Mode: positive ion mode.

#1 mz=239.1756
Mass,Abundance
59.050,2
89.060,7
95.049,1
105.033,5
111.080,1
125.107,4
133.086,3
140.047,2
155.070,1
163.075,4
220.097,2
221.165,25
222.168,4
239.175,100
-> Ion formula C13H23N2O2+; adduct and structure open. Retention time: 2.0 min.
Assigned peaks: 59.050 C3H7O+; 95.049 C6H7O+; 105.033 C7H5O+; 111.080 C7H11O+; 125.107 C7H13N2+; 221.165 C13H21N2O+; 239.175 C13H23N2O2+ (precursor)

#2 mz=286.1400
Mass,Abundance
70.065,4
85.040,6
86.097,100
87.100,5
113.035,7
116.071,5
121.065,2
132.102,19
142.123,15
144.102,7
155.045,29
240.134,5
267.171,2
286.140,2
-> Likely formula C12H19N3O5 ([M+H]+, ion C12H20N3O5+). Class: Carboxylic acids and derivatives. Retention time: 1.5 min.
Structure candidates for C12H19N3O5 [M+H]+, most likely first: CC(C)CC(NC(=O)CCC1NC(=O)NC1=O)C(=O)O, p=0.26; none of these, p=0.74
Assigned peaks: 70.065 C4H8N+; 85.040 C3H5N2O+; 86.097 C5H12N+; 113.035 C4H5N2O2+; 116.071 C5H10NO2+; 132.102 C6H14NO2+; 142.123 C8H16NO+; 144.102 C7H14NO2+; 155.045 C6H7N2O3+; 240.134 C11H18N3O3+; 286.140 C12H20N3O5+ (precursor)

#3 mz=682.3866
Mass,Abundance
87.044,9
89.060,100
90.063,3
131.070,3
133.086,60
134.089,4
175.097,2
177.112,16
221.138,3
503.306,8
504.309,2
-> Likely formula C28H56O17 ([M+NH4]+, ion C28H60NO17+). Class: Organooxygen compounds. Retention time: 1.9 min.
Structure candidates for C28H56O17 [M+NH4]+, most likely first: OCCOCCOCCOCCOCCOCCOCCOCCOCCOCCOCCOC1OC(CO)C(O)C(O)C1O (in silico), p=0.16; none of these, p=0.84
Assigned peaks: 87.044 C4H7O2+; 89.060 C4H9O2+; 133.086 C6H13O3+; 177.112 C8H17O4+; 503.306 C22H47O12+

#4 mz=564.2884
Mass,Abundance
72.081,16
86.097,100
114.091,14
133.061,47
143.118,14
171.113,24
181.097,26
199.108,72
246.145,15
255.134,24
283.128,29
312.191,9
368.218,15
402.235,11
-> Likely formula C23H41N5O11 ([M+H]+, ion C23H42N5O11+). Class: Carboxylic acids and derivatives. Retention time: 1.6 min.
Assigned peaks: 72.081 C4H10N+; 86.097 C5H12N+; 114.091 C6H12NO+; 133.061 C4H9N2O3+; 143.118 C7H15N2O+; 171.113 C8H15N2O2+; 181.097 C9H13N2O2+; 199.108 C9H15N2O3+; 246.145 C10H20N3O4+; 255.134 C12H19N2O4+; 283.128 C13H19N2O5+; 312.191 C15H26N3O4+; 368.218 C18H30N3O5+; 402.235 C17H32N5O6+

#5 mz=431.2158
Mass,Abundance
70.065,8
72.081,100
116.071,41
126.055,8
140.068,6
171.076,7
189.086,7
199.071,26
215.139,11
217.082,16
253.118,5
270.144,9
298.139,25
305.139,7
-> Likely formula C18H30N4O8 ([M+H]+, ion C18H31N4O8+). Retention time: 1.3 min.
Assigned peaks: 70.065 C4H8N+; 72.081 C4H10N+; 116.071 C5H10NO2+; 126.055 C6H8NO2+; 171.076 C7H11N2O3+; 189.086 C7H13N2O4+; 199.071 C8H11N2O4+; 215.139 C10H19N2O3+; 217.082 C8H13N2O5+; 253.118 C12H17N2O4+; 270.144 C12H20N3O4+; 298.139 C13H20N3O5+

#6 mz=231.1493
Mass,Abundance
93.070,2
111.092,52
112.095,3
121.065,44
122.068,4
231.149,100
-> Ion formula C14H19N2O+; adduct and structure open. Retention time: 1.8 min.
Assigned peaks: 93.070 C7H9+; 111.092 C6H11N2+; 121.065 C8H9O+; 231.149 C14H19N2O+ (precursor)

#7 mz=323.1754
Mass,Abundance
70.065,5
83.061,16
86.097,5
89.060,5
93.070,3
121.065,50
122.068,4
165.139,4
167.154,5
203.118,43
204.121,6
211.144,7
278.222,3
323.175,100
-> Ion formula C20H23N2O2+; adduct and structure open. Retention time: 2.0 min.
Structure candidates for C20H23N2O2 [M]+, most likely first: Cc1n(CCc2ccc(O)cc2)cc[n+]1CCc1ccc(O)cc1 (in silico), p=0.13; none of these, p=0.87
Assigned peaks: 70.065 C4H8N+; 83.061 C4H7N2+; 86.097 C5H12N+; 93.070 C7H9+; 121.065 C8H9O+; 165.139 C10H17N2+; 203.118 C12H15N2O+; 323.175 C20H23N2O2+ (precursor)

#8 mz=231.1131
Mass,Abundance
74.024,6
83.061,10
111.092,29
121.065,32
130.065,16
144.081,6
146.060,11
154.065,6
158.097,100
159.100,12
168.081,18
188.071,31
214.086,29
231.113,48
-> C13H14N2O2, [M+H]+: Tetrahydroharman-3-carboxylic acid or an isomer (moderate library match). C1c2c([nH]c3ccccc23)C(C)NC1C(=O)O. Class: Alkaloids and derivatives > Harmala alkaloids. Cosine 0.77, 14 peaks. Retention time: 1.7 min.
Assigned peaks: 74.024 C2H4NO2+; 130.065 C9H8N+; 144.081 C10H10N+; 146.060 C9H8NO+; 154.065 C11H8N+; 158.097 C11H12N+; 168.081 C12H10N+; 188.071 C11H10NO2+; 214.086 C13H12NO2+; 231.113 C13H15N2O2+ (precursor)

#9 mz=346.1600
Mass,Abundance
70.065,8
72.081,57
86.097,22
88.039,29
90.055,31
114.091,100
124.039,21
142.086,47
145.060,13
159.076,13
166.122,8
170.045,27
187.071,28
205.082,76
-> Likely formula C14H23N3O7 ([M+H]+, ion C14H24N3O7+). Retention time: 1.4 min.
Structure candidates for C14H23N3O7 [M+H]+, most likely first: CC(=O)NC(C(=O)NC(CC(=O)O)C(=O)NC(C)C(=O)O)C(C)C (in silico), p=0.22; CC(=O)NC(C(=O)NC(C)C(=O)NC(CC(=O)O)C(=O)O)C(C)C, p=0.03; none of these, p=0.75
Assigned peaks: 70.065 C4H8N+; 72.081 C4H10N+; 86.097 C5H12N+; 88.039 C3H6NO2+; 90.055 C3H8NO2+; 114.091 C6H12NO+; 124.039 C6H6NO2+; 142.086 C7H12NO2+; 145.060 C5H9N2O3+; 159.076 C6H11N2O3+; 166.122 C10H16NO+; 170.045 C7H8NO4+; 187.071 C7H11N2O4+; 205.082 C7H13N2O5+

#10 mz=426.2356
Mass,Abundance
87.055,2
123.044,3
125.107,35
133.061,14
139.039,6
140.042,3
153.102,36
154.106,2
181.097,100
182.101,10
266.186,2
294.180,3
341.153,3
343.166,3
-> Not annotated. Retention time: 1.5 min.

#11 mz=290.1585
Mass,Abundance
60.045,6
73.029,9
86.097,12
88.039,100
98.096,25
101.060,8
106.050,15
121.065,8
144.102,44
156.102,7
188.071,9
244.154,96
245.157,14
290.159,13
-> Ion formula C13H24NO6+; adduct and structure open. Class: Carboxylic acids and derivatives. May be an in-source fragment. Retention time: 1.9 min.
Assigned peaks: 60.045 C2H6NO+; 73.029 C3H5O2+; 86.097 C5H12N+; 88.039 C3H6NO2+; 98.096 C6H12N+; 101.060 C5H9O2+; 106.050 C3H8NO3+; 121.065 C8H9O+; 144.102 C7H14NO2+; 156.102 C8H14NO2+; 188.071 C11H10NO2+; 244.154 C12H22NO4+; 290.159 C13H24NO6+ (precursor)

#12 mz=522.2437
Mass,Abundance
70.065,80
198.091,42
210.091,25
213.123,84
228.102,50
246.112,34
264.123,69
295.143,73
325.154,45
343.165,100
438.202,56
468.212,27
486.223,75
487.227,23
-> Likely formula C25H35N3O9 ([M+H]+, ion C25H36N3O9+). Class: Carboxylic acids and derivatives. Retention time: 1.9 min.
Structure candidates for C25H35N3O9 [M+H]+, most likely first: O=C(CNC(Cc1ccccc1)C(=O)N1CCCC1C(=O)N1CCCC1C(=O)O)C(O)C(O)C(O)CO (in silico), p=0.14; O=C(O)C1CCCN1C(=O)C1CCCN1C(=O)C(Cc1ccccc1)NCC1(O)OC(CO)C(O)C1O (in silico), p=0.04; none of these, p=0.82
Assigned peaks: 70.065 C4H8N+; 198.091 C13H12NO+; 210.091 C14H12NO+; 213.123 C10H17N2O3+; 228.102 C14H14NO2+; 246.112 C14H16NO3+; 264.123 C14H18NO4+; 295.143 C18H19N2O2+; 325.154 C19H21N2O3+; 343.165 C19H23N2O4+; 438.202 C24H28N3O5+; 468.212 C25H30N3O6+; 486.223 C25H32N3O7+

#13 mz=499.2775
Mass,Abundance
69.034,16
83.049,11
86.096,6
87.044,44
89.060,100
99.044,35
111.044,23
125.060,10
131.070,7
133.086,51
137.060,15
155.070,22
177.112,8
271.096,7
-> Likely formula C22H42O12 ([M+H]+, ion C22H43O12+). Retention time: 1.9 min.
Structure candidates for C22H42O12 [M+H]+, most likely first: OCCOCCOCCOCCOC1COC2C(OCCOCCOCCOCCO)COC12, p=0.43; O=C(CCCCC(=O)OCCOCCOCCOCCO)OCCOCCOCCOCCO, p=0.11; none of these, p=0.46
Assigned peaks: 69.034 C4H5O+; 83.049 C5H7O+; 87.044 C4H7O2+; 89.060 C4H9O2+; 99.044 C5H7O2+; 111.044 C6H7O2+; 125.060 C7H9O2+; 131.070 C6H11O3+; 133.086 C6H13O3+; 137.060 C8H9O2+; 155.070 C8H11O3+; 177.112 C8H17O4+; 271.096 C16H15O4+

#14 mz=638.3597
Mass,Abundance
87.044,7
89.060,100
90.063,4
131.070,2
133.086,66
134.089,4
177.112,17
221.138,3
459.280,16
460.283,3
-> Likely formula C26H52O16 ([M+NH4]+, ion C26H56NO16+). Class: Organooxygen compounds. Retention time: 1.9 min.
Structure candidates for C26H52O16 [M+NH4]+, most likely first: OCCOCCOCCOCCOCCOCCOCCOCCOCCOCCOC1OC(CO)C(O)C(O)C1O (in silico), p=0.18; OCCOCCOCCOCCOCCOCCOCCOCCOCCOCCOCC1OC(O)C(O)C(O)C1O, p=0.04; none of these, p=0.78
Assigned peaks: 87.044 C4H7O2+; 89.060 C4H9O2+; 133.086 C6H13O3+; 177.112 C8H17O4+; 459.280 C20H43O11+

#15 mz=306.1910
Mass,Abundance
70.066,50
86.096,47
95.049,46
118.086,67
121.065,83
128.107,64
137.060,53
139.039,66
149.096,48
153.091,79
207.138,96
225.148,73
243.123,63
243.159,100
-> Tentative composition C14H28NO6+. Retention time: 1.8 min.
Assigned peaks: 70.066 C4H8N+; 86.096 C5H12N+; 95.049 C6H7O+; 118.086 C5H12NO2+; 121.065 C8H9O+; 128.107 C7H14NO+; 137.060 C8H9O2+; 139.039 C7H7O3+; 149.096 C10H13O+; 153.091 C9H13O2+; 207.138 C13H19O2+; 225.148 C13H21O3+; 243.123 C12H19O5+; 243.159 C13H23O4+

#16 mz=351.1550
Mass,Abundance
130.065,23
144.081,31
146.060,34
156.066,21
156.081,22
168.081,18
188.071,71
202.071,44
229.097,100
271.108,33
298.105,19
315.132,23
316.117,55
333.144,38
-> Likely formula C17H22N2O6 ([M+H]+, ion C17H23N2O6+). Retention time: 1.5 min.
Assigned peaks: 130.065 C9H8N+; 144.081 C10H10N+; 146.060 C9H8NO+; 156.066 C7H10NO3+; 156.081 C11H10N+; 168.081 C12H10N+; 188.071 C11H10NO2+; 202.071 C8H12NO5+; 229.097 C13H13N2O2+; 271.108 C15H15N2O3+; 315.132 C17H19N2O4+; 316.117 C17H18NO5+; 333.144 C17H21N2O5+

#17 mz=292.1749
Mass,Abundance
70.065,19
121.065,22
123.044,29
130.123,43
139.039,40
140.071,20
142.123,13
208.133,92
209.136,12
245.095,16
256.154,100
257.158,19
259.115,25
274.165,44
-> Likely formula C13H25NO6 ([M+H]+, ion C13H26NO6+). Retention time: 1.4 min.
Assigned peaks: 70.065 C4H8N+; 121.065 C8H9O+; 123.044 C7H7O2+; 130.123 C7H16NO+; 139.039 C7H7O3+; 140.071 C7H10NO2+; 142.123 C8H16NO+; 208.133 C12H18NO2+; 256.154 C13H22NO4+; 274.165 C13H24NO5+

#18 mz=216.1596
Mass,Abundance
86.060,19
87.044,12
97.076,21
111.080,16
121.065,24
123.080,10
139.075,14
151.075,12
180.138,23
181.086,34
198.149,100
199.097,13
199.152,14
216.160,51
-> Ion formula C11H22NO3+; adduct and structure open. Retention time: 1.8 min.
Assigned peaks: 86.060 C4H8NO+; 87.044 C4H7O2+; 111.080 C7H11O+; 121.065 C8H9O+; 123.080 C8H11O+; 139.075 C8H11O2+; 180.138 C11H18NO+; 198.149 C11H20NO2+; 216.160 C11H22NO3+ (precursor)

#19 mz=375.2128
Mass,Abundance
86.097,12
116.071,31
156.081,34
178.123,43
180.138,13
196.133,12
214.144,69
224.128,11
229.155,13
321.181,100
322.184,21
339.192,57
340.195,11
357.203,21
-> Likely formula C17H30N2O7 ([M+H]+, ion C17H31N2O7+). Class: Carboxylic acids and derivatives. Retention time: 1.5 min.
Assigned peaks: 86.097 C5H12N+; 116.071 C5H10NO2+; 156.081 C11H10N+; 178.123 C11H16NO+; 180.138 C11H18NO+; 196.133 C11H18NO2+; 214.144 C11H20NO3+; 224.128 C12H18NO3+; 229.155 C11H21N2O3+; 321.181 C17H25N2O4+; 339.192 C17H27N2O5+; 357.203 C17H29N2O6+

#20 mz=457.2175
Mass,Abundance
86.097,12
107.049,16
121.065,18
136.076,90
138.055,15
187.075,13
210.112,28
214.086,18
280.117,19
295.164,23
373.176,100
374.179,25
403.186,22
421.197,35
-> Likely formula C21H32N2O9 ([M+H]+, ion C21H33N2O9+). Retention time: 1.5 min.
Assigned peaks: 86.097 C5H12N+; 107.049 C7H7O+; 121.065 C8H9O+; 136.076 C8H10NO+; 138.055 C7H8NO2+; 187.075 C12H11O2+; 210.112 C11H16NO3+; 214.086 C13H12NO2+; 280.117 C14H18NO5+; 295.164 C15H23N2O4+; 373.176 C20H25N2O5+; 403.186 C21H27N2O6+; 421.197 C21H29N2O7+

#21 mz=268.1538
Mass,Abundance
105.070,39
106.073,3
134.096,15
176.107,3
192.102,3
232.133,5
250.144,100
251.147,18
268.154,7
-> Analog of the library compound (OCC(O)C(O)C(O)C(CO)NCCc1ccccc1); mass difference -18.0106, -H2O. Ion formula C14H22NO4+. Reads as water lost: an anhydro form, or an in-source dehydration ion of the same compound. Treat the relationship as a lead only. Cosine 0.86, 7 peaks. Retention time: 1.5 min.
Assigned peaks: 105.070 C8H9+; 134.096 C9H12N+; 176.107 C11H14NO+; 232.133 C14H18NO2+; 250.144 C14H20NO3+; 268.154 C14H22NO4+ (precursor)

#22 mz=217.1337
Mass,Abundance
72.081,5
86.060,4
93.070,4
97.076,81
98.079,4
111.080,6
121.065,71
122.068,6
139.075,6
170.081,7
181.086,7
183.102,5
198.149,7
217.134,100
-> Ion formula C13H17N2O+; adduct and structure open. Retention time: 1.7 min.
Assigned peaks: 72.081 C4H10N+; 86.060 C4H8NO+; 93.070 C7H9+; 97.076 C5H9N2+; 111.080 C7H11O+; 121.065 C8H9O+; 217.134 C13H17N2O+ (precursor)

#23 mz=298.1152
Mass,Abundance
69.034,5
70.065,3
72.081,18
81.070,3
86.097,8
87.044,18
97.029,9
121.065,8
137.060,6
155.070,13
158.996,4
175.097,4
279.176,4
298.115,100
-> Ion formula C14H17N3NaO3+; adduct and structure open. Class: Carboxylic acids and derivatives. This ion alone may not settle the call. Retention time: 1.3 min.
Assigned peaks: 69.034 C4H5O+; 70.065 C4H8N+; 72.081 C4H10N+; 81.070 C6H9+; 86.097 C5H12N+; 87.044 C4H7O2+; 97.029 C5H5O2+; 121.065 C8H9O+; 137.060 C8H9O2+; 155.070 C8H11O3+; 298.115 C14H17N3NaO3+ (precursor)

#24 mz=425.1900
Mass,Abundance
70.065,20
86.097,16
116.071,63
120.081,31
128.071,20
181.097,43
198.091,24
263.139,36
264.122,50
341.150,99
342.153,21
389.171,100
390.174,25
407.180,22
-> Likely formula C20H28N2O8 ([M+H]+, ion C20H29N2O8+). Class: Carboxylic acids and derivatives. Retention time: 1.6 min.
Structure candidates for C20H28N2O8 [M+H]+, most likely first: O=C(CNC(Cc1ccccc1)C(=O)N1CCCC1C(=O)O)C(O)C(O)C(O)CO (in silico), p=0.13; O=C(O)C1CCCN1C(=O)C(Cc1ccccc1)NCC1(O)OC(CO)C(O)C1O (in silico), p=0.04; none of these, p=0.83
Assigned peaks: 70.065 C4H8N+; 86.097 C5H12N+; 116.071 C5H10NO2+; 120.081 C8H10N+; 128.071 C6H10NO2+; 181.097 C9H13N2O2+; 198.091 C13H12NO+; 263.139 C14H19N2O3+; 264.122 C14H18NO4+; 341.150 C19H21N2O4+; 389.171 C20H25N2O6+; 407.180 C20H27N2O7+

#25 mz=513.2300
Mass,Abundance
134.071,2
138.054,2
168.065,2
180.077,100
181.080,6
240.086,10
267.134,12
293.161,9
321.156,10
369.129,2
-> No confident match or formula. Retention time: 1.3 min.

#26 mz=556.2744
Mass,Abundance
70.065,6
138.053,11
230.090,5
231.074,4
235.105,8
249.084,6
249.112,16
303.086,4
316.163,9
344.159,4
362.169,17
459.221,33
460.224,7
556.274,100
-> Likely formula C26H39N5O7 ([M+Na]+, ion C26H39N5NaO7+). Class: Polypeptides. Retention time: 2.0 min.
Structure candidates for C26H39N5O7 [M+Na]+, most likely first: CCC(C)C(NC(=O)C1CCCN1C(=O)C1CCC(=O)N1)C(=O)N1CCCC1C(=O)N1CCCC1C(=O)O (in silico), p=0.09; CC(C)CC(NC(=O)C1CCCN1C(=O)C1CCC(=O)N1)C(=O)N1CCCC1C(=O)N1CCCC1C(=O)O (in silico), p=0.04; none of these, p=0.87
Assigned peaks: 70.065 C4H8N+; 138.053 C5H9NNaO2+; 230.090 C10H13N3NaO2+; 235.105 C10H16N2NaO3+; 556.274 C26H39N5NaO7+ (precursor)

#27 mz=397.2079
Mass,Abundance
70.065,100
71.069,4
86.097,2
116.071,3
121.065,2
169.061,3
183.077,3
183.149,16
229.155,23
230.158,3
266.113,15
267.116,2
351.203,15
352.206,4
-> Likely formula C18H28N4O6 ([M+H]+, ion C18H29N4O6+). Class: Polypeptides. Retention time: 1.9 min.
Structure candidates for C18H28N4O6 [M+H]+, most likely first: CCC(C)C(NC(=O)C1CCCN1C(=O)CNC(=O)C1CCC(=O)N1)C(=O)O (in silico), p=0.11; CC(C)CC(NC(=O)C1CCCN1C(=O)CNC(=O)C1CCC(=O)N1)C(=O)O (in silico), p=0.03; none of these, p=0.86
Assigned peaks: 70.065 C4H8N+; 183.149 C10H19N2O+; 229.155 C11H21N2O3+; 266.113 C12H16N3O4+; 351.203 C17H27N4O4+

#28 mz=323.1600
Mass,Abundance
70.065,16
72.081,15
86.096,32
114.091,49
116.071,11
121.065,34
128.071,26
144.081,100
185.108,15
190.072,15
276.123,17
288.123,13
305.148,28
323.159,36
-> Tentative composition C16H23N2O5+. Retention time: 1.4 min.
Assigned peaks: 70.065 C4H8N+; 72.081 C4H10N+; 86.096 C5H12N+; 114.091 C6H12NO+; 116.071 C5H10NO2+; 121.065 C8H9O+; 128.071 C6H10NO2+; 144.081 C10H10N+; 185.108 C12H13N2+; 276.123 C15H18NO4+; 288.123 C16H18NO4+; 305.148 C16H21N2O4+; 323.159 C16H23N2O5+ (precursor)

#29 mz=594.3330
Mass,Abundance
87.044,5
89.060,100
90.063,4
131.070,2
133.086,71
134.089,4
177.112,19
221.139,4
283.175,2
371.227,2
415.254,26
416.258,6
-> Likely formula C24H48O15 ([M+NH4]+, ion C24H52NO15+). Retention time: 1.8 min.
Structure candidates for C24H48O15 [M+NH4]+, most likely first: OCCOCCOCCOCCOCCOCCOCCOCCOCCOC1OC(CO)C(O)C(O)C1O (in silico), p=0.21; none of these, p=0.79
Assigned peaks: 87.044 C4H7O2+; 89.060 C4H9O2+; 133.086 C6H13O3+; 177.112 C8H17O4+; 415.254 C18H39O10+

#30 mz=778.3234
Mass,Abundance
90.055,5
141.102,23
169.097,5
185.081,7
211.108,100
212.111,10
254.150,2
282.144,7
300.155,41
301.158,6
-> No confident match or formula. Retention time: 1.7 min.

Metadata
Sample origin: Homo sapiens
Acquired on: Q Exactive
This injection: time: day 9; extract: ethanol-water (9:1); method: C18 reverse phase, positive ESI, Q Exactive; material: feces
MassIVE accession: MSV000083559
